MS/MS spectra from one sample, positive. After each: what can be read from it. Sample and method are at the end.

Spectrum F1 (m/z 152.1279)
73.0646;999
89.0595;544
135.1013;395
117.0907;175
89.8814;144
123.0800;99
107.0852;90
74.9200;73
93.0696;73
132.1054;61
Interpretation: Ion C6H18NO3+, likely [M+NH4]+ of C6H14O3; structure open. Likely class: Organooxygen compounds. (p = 0.97). Observed at 7.4 min.
Assigned peaks: 73.0646 C4H9O+ (C2H9NO2 lost); 89.0595 C4H9O2+ (C2H9NO lost); 117.0907 C6H13O2+ (H2O + NH3 lost); 135.1013 C6H15O3+ (NH3 lost)
Chance of each structure for C6H14O3 [M+NH4]+: 0.61 2-(2-Ethoxyethoxy)ethanol, CCOCCOCCO; 0.39 other

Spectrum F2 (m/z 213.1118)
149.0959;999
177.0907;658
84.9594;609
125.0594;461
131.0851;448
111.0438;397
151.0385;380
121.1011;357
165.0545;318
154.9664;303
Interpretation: Ion C11H17O4+, likely [M+H]+ of C11H16O4; structure open. (p = 0.91). Observed at 5.8 min.
Assigned peaks: 111.0438 C6H7O2+; 121.1011 C9H13+ (C2H4O4 lost); 125.0594 C7H9O2+ (C4H8O2 lost); 131.0851 C10H11+ (CH6O4 lost); 149.0959 C10H13O+ (CH2O2 + H2O lost); 151.0385 C8H7O3+ (C3H10O lost); 165.0545 C9H9O3+ (C2H8O lost); 177.0907 C11H13O2+ (2 H2O lost)

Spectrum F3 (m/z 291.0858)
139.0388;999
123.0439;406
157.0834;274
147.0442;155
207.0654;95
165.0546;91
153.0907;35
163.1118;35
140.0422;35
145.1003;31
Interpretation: Tentative: epicatechin (C15H14O6, [M+H]+), Oc1cc(O)c2c(c1)OC(c1ccc(O)c(O)c1)C(O)C2, or a close isomer. Ambiguous: 3`,4,4`,5,7-Pentahydroxyflavan (Oc1cc(O)c2c(c1)OC(c1ccc(O)c(O)c1)CC2O) fits too. Class: Flavonoids. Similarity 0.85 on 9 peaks. Observed at 7.6 min.
Assigned peaks: 123.0439 C7H7O2+; 139.0388 C7H7O3+; 147.0442 C9H7O2+; 165.0546 C9H9O3+; 207.0654 C11H11O4+ (C4H4O2 lost)

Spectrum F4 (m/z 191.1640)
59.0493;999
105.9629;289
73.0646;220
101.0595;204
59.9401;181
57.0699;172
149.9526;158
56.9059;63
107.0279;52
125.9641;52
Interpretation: Ion C10H23O3+, likely [M+H]+ of C10H22O3; structure open. Likely class: Organooxygen compounds. (p = 0.96). Observed at 7.4 min.
Assigned peaks: 57.0699 C4H9+; 59.0493 C3H7O+; 73.0646 C4H9O+; 101.0595 C5H9O2+ (C5H14O lost)
Chance of each structure for C10H22O3 [M+H]+: 0.11 1-(1-butoxypropan-2-yloxy)propan-2-ol, CCCCOCC(C)OCC(C)O; 0.09 3-(3-butoxypropoxy)propan-1-ol, CCCCOCCCOCCCO (in silico); 0.80 other

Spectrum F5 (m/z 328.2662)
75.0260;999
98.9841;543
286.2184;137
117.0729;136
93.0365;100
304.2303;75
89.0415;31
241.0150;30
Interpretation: Unknown. Observed at 7.7 min.

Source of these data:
Organisms in the study include: Bacteria, Fungi
Instrument: Q Exactive Plus
Sample: material: wood shavings extract; extract: 50% methanol soak; method: reverse phase LC-MS/MS, Q Exactive Plus
Data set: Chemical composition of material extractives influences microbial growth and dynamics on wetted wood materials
